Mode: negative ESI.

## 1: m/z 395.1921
59.0138 <529> = C2H3O2-
71.0138 <451> = C3H3O2-
73.0295 <231> = C3H5O2-
83.0139 <117> = C4H3O2-
85.0296 <287> = C4H5O2-
87.0087 <49> = C3H3O3-
89.0245 <88> = C3H5O3-
99.0088 <89> = C4H3O3-
101.0245 <528> = C4H5O3-
113.0245 <167> = C5H5O3-
161.0456 <202> = C6H9O5-
249.1344 <999> = C11H21O6- (loss of C6H10O4)
250.1376 <71>
395.1921 <406> = precursor
Best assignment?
The ion is C17H31O10-. Collision energy 27.5.

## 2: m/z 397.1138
85.0295 <50> = C4H5O2-
161.0607 <49> = C10H9O2-
163.0399 <61> = C9H7O3-
191.0350 <47> = C10H7O4-
205.0505 <884> = C11H9O4- (loss of C7H12O6)
206.0539 <76>
233.0454 <999> = C12H9O5- (loss of C6H12O5)
234.0487 <82>
245.0451 <42>
263.0558 <45>
277.0715 <174> = C14H13O6- (loss of C4H8O4)
353.0875 <562>
354.0907 <67>
397.1140 <138> = precursor
What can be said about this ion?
Ion C18H21O10-, likely [M-H]- of C18H22O10; structure open. Collision energy 27.5.
Structure candidates for C18H22O10 [M-H]-, most likely first: CC(O)Cc1cc(=O)c2c(O)c(C3OC(CO)C(O)C(O)C3O)c(O)cc2o1: 0.24; CC(O)Cc1cc(=O)c2c(O)cc(O)c(C3OC(CO)C(O)C(O)C3O)c2o1 (in silico): 0.13; not listed: 0.63

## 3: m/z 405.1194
59.0138 <515> = C2H3O2-
61.9883 <213>
69.0346 <459> = C4H5O-
71.0139 <336> = C3H3O2-
79.0190 <274> = C5H3O-
89.0245 <424> = C3H5O3-
97.0295 <279> = C5H5O2-
101.0246 <231> = C4H5O3-
107.0139 <617>
123.0090 <200>
125.0245 <598> = C6H5O3-
151.0037 <792>
242.0585 <999> = C14H10O4-•
243.0658 <554>
Which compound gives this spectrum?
The ion is C20H21O9-. Likely class: Organooxygen compounds. Collision energy 27.5.

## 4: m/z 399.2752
59.0138 <999> = C2H3O2-
61.9882 <47>
83.0347 <36>
85.8654 <32>
96.9600 <50>
116.9288 <33>
262.3088 <34>
269.1410 <34>
Best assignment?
Ion C22H39O6-, likely [M-H]- of C22H40O6; structure open. Collision energy 27.5.

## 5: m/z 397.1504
59.0136 <33>
71.0139 <32>
135.0452 <206> = C8H7O2-
152.9953 <61>
163.0401 <999> = C9H7O3-
164.0432 <62>
178.0635 <778> = C10H10O3-•
179.0671 <69>
193.0870 <882> = C11H13O3-
194.0902 <68>
Which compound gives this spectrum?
Ion C19H25O9-, likely [M-H]- of C19H26O9; structure open. Collision energy 27.5.

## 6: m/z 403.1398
59.0138 <194> = C2H3O2-
61.9883 <123>
71.0138 <51> = C3H3O2-
85.0293 <34>
101.0245 <49> = C4H5O3-
198.0685 <61>
226.0634 <632> = C14H10O3-•
227.0670 <56>
241.0869 <999> = C15H13O3- (loss of C6H10O5)
242.0901 <98>
317.1974 <37>
361.1865 <33>
Best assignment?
The ion is C21H23O8-. Collision energy 27.5.

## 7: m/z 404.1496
59.0138 <973> = C2H3O2-
61.9883 <376>
71.0138 <561> = C3H3O2-
89.0244 <672> = C3H5O3-
99.0565 <255> = C4H7N2O-
101.0245 <367> = C4H5O3-
119.0350 <317> = C4H7O4-
128.0354 <658> = C5H6NO3-
143.0462 <892> = C5H7N2O3-
160.0072 <244> = C5H6NO3S-
207.1390 <293> = C13H19O2- (loss of C3H7N3O5S)
254.0787 <251> = C10H12N3O5- (loss of C6H14O2S)
272.0888 <416> = C10H14N3O6- (loss of C6H12OS)
306.0765 <999> = C10H16N3O6S- (loss of C6H10O)
Annotation?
The ion is C16H26N3O7S-. Collision energy 27.5.

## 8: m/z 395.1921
59.0138 <530> = C2H3O2-
71.0138 <441> = C3H3O2-
73.0294 <203> = C3H5O2-
83.0138 <121> = C4H3O2-
85.0295 <283> = C4H5O2-
89.0245 <82> = C3H5O3-
99.0088 <70> = C4H3O3-
101.0244 <501> = C4H5O3-
103.0402 <58> = C4H7O3-
113.0245 <184> = C5H5O3-
161.0456 <197> = C6H9O5-
249.1343 <999> = C11H21O6- (loss of C6H10O4)
250.1373 <63>
395.1922 <515> = precursor
Identity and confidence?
The ion is C17H31O10-. Collision energy 27.5.

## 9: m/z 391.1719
58.0298 <32>
59.0138 <117> = C2H3O2-
61.9883 <34>
71.0138 <59> = C3H3O2-
83.0139 <41> = C4H3O2-
116.0717 <91> = C5H10NO2-
144.1030 <79> = C7H14NO2-
188.0928 <999> = C8H14NO4-
189.0963 <47>
Annotation?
Ion C16H27N2O9-, likely [M-H]- of C16H28N2O9; structure open. Collision energy 27.5.
Structure candidates for C16H28N2O9 [M-H]-, most likely first: CC(=O)NC1C(O)OC(CO)C(O)C1OC(C)C(=O)NC(C(=O)O)C(C)C (in silico): 0.09; CC(=O)NC(C=O)C(OC(C)C(=O)NC(C(=O)O)C(C)C)C(O)C(O)CO (in silico): 0.05; not listed: 0.86

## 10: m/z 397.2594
79.9577 <31>
96.9601 <213>
279.2328 <999> = C18H31O2- (loss of C4H6O4)
280.2365 <110>
Annotation?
The ion is C22H37O6-. Collision energy 27.5.

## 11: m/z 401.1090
59.0138 <490> = C2H3O2-
107.0503 <129> = C7H7O-
121.0297 <34>
135.0452 <47> = C8H7O2-
161.0246 <32>
179.0350 <999> = C9H7O4-
180.0382 <70>
Which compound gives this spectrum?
The ion is C17H21O11-. Collision energy 27.5.

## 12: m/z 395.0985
87.0086 <57> = C3H3O3-
91.0553 <548> = C7H7-
115.0553 <222> = C9H7-
133.0660 <994> = C9H9O-
134.0691 <67>
143.0503 <89> = C10H7O-
161.0608 <139> = C10H9O2-
163.0401 <999> = C9H7O3-
177.0557 <144> = C10H9O3-
187.0401 <321> = C11H7O3-
199.1337 <88>
219.0664 <138> = C12H11O4- (loss of C6H8O6)
237.0768 <642> = C12H13O5- (loss of C6H6O5)
238.0811 <67>
Which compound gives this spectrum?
Ion C18H19O10-, likely [M-H]- of C18H20O10; structure open. Collision energy 27.5.

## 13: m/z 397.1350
59.0138 <999> = C2H3O2-
71.0138 <923> = C3H3O2-
73.0294 <230> = C3H5O2-
85.0296 <220> = C4H5O2-
87.0089 <195> = C3H3O3-
89.0245 <736> = C3H5O3-
97.0296 <208> = C5H5O2-
101.0244 <785> = C4H5O3-
113.0246 <308> = C5H5O3-
119.0350 <307> = C4H7O4-
125.0244 <264> = C6H5O3-
143.0349 <160> = C6H7O4-
235.0821 <228> = C9H15O7- (loss of C6H10O5)
397.1349 <741> = precursor
Which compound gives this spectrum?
Level 3: related to the [M-H]- ion of Palatinose, O=C(CO)C(O)C(O)C(O)COC1OC(CO)C(O)C(O)C1O, with +C3H4O (+56.0262 Da). Formula C15H26O12, [M-H]-. The scaffold is a hypothesis. Collision energy 27.5.

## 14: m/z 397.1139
85.0295 <59> = C4H5O2-
203.0349 <116> = C11H7O4- (loss of C7H14O6)
204.0426 <122> = C11H8O4-•
205.0505 <589> = C11H9O4- (loss of C7H12O6)
217.0501 <55>
233.0454 <428> = C12H9O5- (loss of C6H12O5)
245.0450 <98>
249.0768 <98> = C13H13O5- (loss of C5H8O5)
263.0557 <69>
277.0716 <999> = C14H13O6- (loss of C4H8O4)
278.0752 <107>
289.0717 <71> = C15H13O6- (loss of C3H8O4)
307.0821 <270>
397.1138 <740> = precursor
Which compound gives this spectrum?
Ion C18H21O10-, likely [M-H]- of C18H22O10; structure open. Collision energy 27.5.

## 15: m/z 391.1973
59.0138 <999> = C2H3O2-
71.0138 <194> = C3H3O2-
73.0295 <97> = C3H5O2-
85.0294 <57> = C4H5O2-
89.0245 <128> = C3H5O3-
101.0245 <121> = C4H5O3-
113.0244 <109> = C5H5O3-
134.0373 <92>
160.0166 <250>
175.0400 <390> = C10H7O3-
187.1340 <52> = C10H19O3-
193.0509 <142> = C10H9O4- (loss of C8H22O5)
349.1859 <88>
355.1032 <118>
Identity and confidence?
Ion C18H31O9-, likely [M-H]- of C18H32O9; structure open. Likely class: Prenol lipids. Collision energy 27.5.

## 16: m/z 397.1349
59.0138 <999> = C2H3O2-
71.0138 <976> = C3H3O2-
73.0295 <227> = C3H5O2-
85.0295 <253> = C4H5O2-
87.0088 <231> = C3H3O3-
89.0245 <770> = C3H5O3-
97.0295 <215> = C5H5O2-
101.0245 <761> = C4H5O3-
113.0245 <379> = C5H5O3-
119.0351 <271> = C4H7O4-
125.0245 <267> = C6H5O3-
161.0453 <175> = C6H9O5-
235.0822 <230> = C9H15O7- (loss of C6H10O5)
397.1351 <820> = precursor
Best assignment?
Ion C15H25O12-, likely [M-H]- of C15H26O12; structure open. Collision energy 27.5.

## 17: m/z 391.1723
59.0138 <110> = C2H3O2-
71.0139 <71> = C3H3O2-
83.0139 <31>
89.0243 <32>
101.0244 <44> = C4H5O3-
116.0718 <86> = C5H10NO2-
142.0512 <35>
144.1031 <83> = C7H14NO2-
188.0928 <999> = C8H14NO4-
189.0963 <52>
What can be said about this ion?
Ion C16H27N2O9-, likely [M-H]- of C16H28N2O9; structure open. Collision energy 27.5.
Structure candidates for C16H28N2O9 [M-H]-, most likely first: CC(=O)NC1C(O)OC(CO)C(O)C1OC(C)C(=O)NC(C(=O)O)C(C)C (in silico): 0.09; CC(=O)NC(C=O)C(OC(C)C(=O)NC(C(=O)O)C(C)C)C(O)C(O)CO (in silico): 0.05; not listed: 0.86

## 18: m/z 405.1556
71.0138 <35>
227.0714 <270> = C14H11O3- (loss of C7H14O5)
228.0762 <37>
243.1025 <999> = C15H15O3- (loss of C6H10O5)
244.1059 <89>
Which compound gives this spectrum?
Ion C21H25O8-, likely [M-H]- of C21H26O8; structure open. Likely class: Stilbenes. Collision energy 27.5.

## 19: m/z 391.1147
59.0138 <487> = C2H3O2-
122.0613 <178> = C7H8NO-
160.0406 <266> = C9H6NO2-
224.1079 <209> = C15H14NO- (loss of C3H5NO7)
242.1187 <169> = C15H16NO2- (loss of C3H3NO6)
243.1134 <198>
251.0935 <194> = C13H15O5- (loss of C5H4N2O3)
252.0903 <343> = C15H12N2O2-•
267.1138 <999> = C16H15N2O2- (loss of C2H4O6)
285.1244 <957> = C16H17N2O3- (loss of C2H2O5)
311.1036 <253> = C17H15N2O4- (loss of CH4O4)
329.1142 <710> = C17H17N2O5- (loss of CH2O3)
373.1042 <279> = C18H17N2O7- (loss of H2O)
391.1143 <284> = precursor
Annotation?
The ion is C18H19N2O8-. Collision energy 27.5.

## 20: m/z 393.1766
59.0138 <999> = C2H3O2-
71.0138 <429> = C3H3O2-
73.0295 <184> = C3H5O2-
85.0295 <165> = C4H5O2-
87.0088 <149> = C3H3O3-
89.0245 <483> = C3H5O3-
101.0245 <410> = C4H5O3-
103.0401 <139> = C4H7O3-
113.0245 <138> = C5H5O3-
119.0350 <241> = C4H7O4-
131.0350 <154> = C5H7O4-
143.0350 <207> = C6H7O4-
163.0612 <293> = C6H11O5-
205.0717 <327> = C8H13O6- (loss of C9H16O4)
Annotation?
The ion is C17H29O10-. Likely class: Fatty Acyls. Collision energy 27.5.

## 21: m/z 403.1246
59.0138 <238> = C2H3O2-
61.9883 <314>
71.0138 <140> = C3H3O2-
89.0245 <138> = C3H5O3-
101.0245 <88> = C4H5O3-
119.0350 <79> = C4H7O4-
123.0089 <138>
138.0324 <83>
139.0036 <92>
161.0245 <77> = C9H5O3-
165.0191 <107> = C8H5O4-
193.0142 <222> = C9H5O5-
208.0375 <379> = C10H8O5-•
223.0611 <999> = C11H11O5- (loss of C6H12O6)
Which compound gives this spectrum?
The ion is C17H23O11-. Collision energy 27.5.

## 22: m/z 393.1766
59.0138 <999> = C2H3O2-
71.0138 <533> = C3H3O2-
73.0295 <107> = C3H5O2-
85.0295 <165> = C4H5O2-
89.0244 <770> = C3H5O3-
101.0244 <406> = C4H5O3-
113.0245 <239> = C5H5O3-
119.0350 <338> = C4H7O4-
131.0352 <87> = C5H7O4-
143.0350 <157> = C6H7O4-
163.0613 <179> = C6H11O5-
179.0560 <184> = C6H11O6-
205.0715 <163> = C8H13O6- (loss of C9H16O4)
393.1763 <306> = precursor
Which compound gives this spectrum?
The ion is C17H29O10-. Likely class: Fatty Acyls. Collision energy 27.5.

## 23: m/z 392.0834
61.9883 <999>
123.0452 <80> = C7H7O2-
167.0349 <331> = C8H7O4-
191.0350 <84> = C10H7O4-
329.0878 <145>
Identity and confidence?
The ion is best explained as C14H18NO12-. Collision energy 27.5.

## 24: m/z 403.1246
59.0138 <252> = C2H3O2-
61.9883 <140>
71.0138 <115> = C3H3O2-
89.0245 <144> = C3H5O3-
101.0244 <96> = C4H5O3-
123.0089 <142>
138.0323 <77>
139.0036 <92>
165.0192 <108> = C8H5O4-
180.0431 <63>
193.0141 <235> = C9H5O5-
208.0377 <437> = C10H8O5-•
223.0611 <999> = C11H11O5- (loss of C6H12O6)
224.0648 <79>
What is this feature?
The ion is C17H23O11-. Collision energy 27.5.

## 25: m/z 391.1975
59.0138 <999> = C2H3O2-
71.0138 <83> = C3H3O2-
85.0295 <46> = C4H5O2-
101.0245 <67> = C4H5O3-
113.0244 <38>
145.0298 <31>
151.0036 <35>
161.0459 <72> = C6H9O5-
229.0505 <215>
253.0511 <34>
331.1758 <55>
Which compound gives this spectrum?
The ion is C18H31O9-. Collision energy 27.5.

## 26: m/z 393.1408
59.0138 <242> = C2H3O2-
61.9883 <45>
71.0138 <74> = C3H3O2-
85.0295 <34>
89.0246 <61> = C3H5O3-
101.0244 <50> = C4H5O3-
113.0244 <33>
127.0766 <999> = C7H11O2-
128.0800 <52>
171.0663 <728> = C8H11O4-
393.1392 <108> = precursor
What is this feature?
The ion is C16H25O11-. Collision energy 27.5.

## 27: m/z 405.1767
59.0138 <999> = C2H3O2-
61.9883 <771>
71.0138 <94> = C3H3O2-
85.0296 <32>
87.0087 <101> = C3H3O3-
89.0243 <58> = C3H5O3-
101.0245 <56> = C4H5O3-
113.0241 <41> = C5H5O3-
115.0399 <49> = C5H7O3-
127.0401 <55> = C6H7O3-
165.0552 <42> = C9H9O3-
227.0713 <48>
311.1034 <92>
Best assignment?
The ion is C18H29O10-. Collision energy 27.5.

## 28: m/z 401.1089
87.0088 <607> = C3H3O3-
163.0402 <251> = C9H7O3-
164.0479 <168> = C9H8O3-•
176.0481 <136> = C10H8O3-•
178.0635 <207> = C10H10O3-•
179.0352 <130> = C9H7O4-
179.0712 <391> = C10H11O3-
191.0349 <205> = C10H7O4-
194.0579 <137>
265.0717 <714> = C13H13O6- (loss of C4H8O5)
277.0714 <342>
295.0822 <941> = C14H15O7- (loss of C3H6O4)
355.1034 <250> = C16H19O9- (loss of CH2O2)
401.1085 <999> = precursor
What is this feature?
The ion is C17H21O11-. Collision energy 27.5.

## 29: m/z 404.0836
59.0138 <104> = C2H3O2-
61.9883 <999>
Which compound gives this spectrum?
The ion is best explained as C15H18NO12-. Collision energy 27.5.

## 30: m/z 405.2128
59.0138 <999> = C2H3O2-
71.0138 <630> = C3H3O2-
71.0502 <85> = C4H7O-
85.0295 <130> = C4H5O2-
89.0244 <739> = C3H5O3-
101.0244 <417> = C4H5O3-
113.0245 <266> = C5H5O3-
119.0350 <395> = C4H7O4-
161.0457 <99> = C6H9O5-
179.0561 <141> = C6H11O6-
207.1388 <335> = C13H19O2- (loss of C6H14O7)
225.1498 <199> = C13H21O3- (loss of C6H12O6)
387.2025 <181> = C19H31O8- (loss of H2O)
405.2129 <543> = precursor
What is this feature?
Ion C19H33O9-, likely [M-H]- of C19H34O9; structure open. Collision energy 27.5.

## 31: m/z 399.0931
55.0187 <51> = C3H3O-
57.0345 <189> = C3H5O-
59.0137 <63> = C2H3O2-
61.9883 <197>
71.0139 <91> = C3H3O2-
83.0138 <105> = C4H3O2-
85.0295 <999> = C4H5O2-
101.0245 <104> = C4H5O3-
111.0088 <438> = C5H3O3-
129.0194 <356> = C5H5O4-
134.0372 <148> = C8H6O2-•
205.0351 <340> = C7H9O7- (loss of C10H10O4)
223.0459 <964> = C7H11O8- (loss of C10H8O3)
224.0492 <53>
What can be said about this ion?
The ion is C17H19O11-. Collision energy 27.5.

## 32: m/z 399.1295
59.0138 <376> = C2H3O2-
71.0138 <465> = C3H3O2-
73.0296 <174> = C3H5O2-
83.0138 <90> = C4H3O2-
85.0295 <222> = C4H5O2-
89.0245 <179> = C3H5O3-
99.0088 <74> = C4H3O3-
101.0244 <459> = C4H5O3-
113.0245 <229> = C5H5O3-
119.0350 <53> = C4H7O4-
121.0296 <65> = C7H5O2-
159.0299 <55> = C6H7O5-
161.0456 <358> = C6H9O5-
251.1135 <999> = C10H19O7- (loss of C8H4O3)
Identity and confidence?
Ion C18H23O10-, likely [M-H]- of C18H24O10; structure open. Collision energy 27.5.

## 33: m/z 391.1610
57.0345 <791> = C3H5O-
59.0138 <999> = C2H3O2-
71.0138 <149> = C3H3O2-
73.0293 <37>
85.0294 <43> = C4H5O2-
89.0244 <136> = C3H5O3-
93.0345 <31>
99.0451 <584> = C5H7O2-
101.0244 <222> = C4H5O3-
113.0245 <89> = C5H5O3-
119.0351 <50> = C4H7O4-
125.0244 <219> = C6H5O3-
161.0455 <36>
391.1591 <44> = precursor
Which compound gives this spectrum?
Ion C17H27O10-, likely [M-H]- of C17H28O10; structure open. Likely class: Saccharolipids. Collision energy 27.5.
Structure candidates for C17H28O10 [M-H]-, most likely first: CC(C)=CCOC1OC(COC(=O)CC(C)(O)CC(=O)O)C(O)C(O)C1O (in silico): 0.08; C=CC(C)(C)OC1OC(COC(=O)CC(C)(O)CC(=O)O)C(O)C(O)C1O (in silico): 0.07; not listed: 0.85

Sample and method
Study organism: Arundina graminifolia
Acquired on: Q Exactive
Project: Reference metabolome of Arundina graminifolia, several tissues, redundant spectra removed
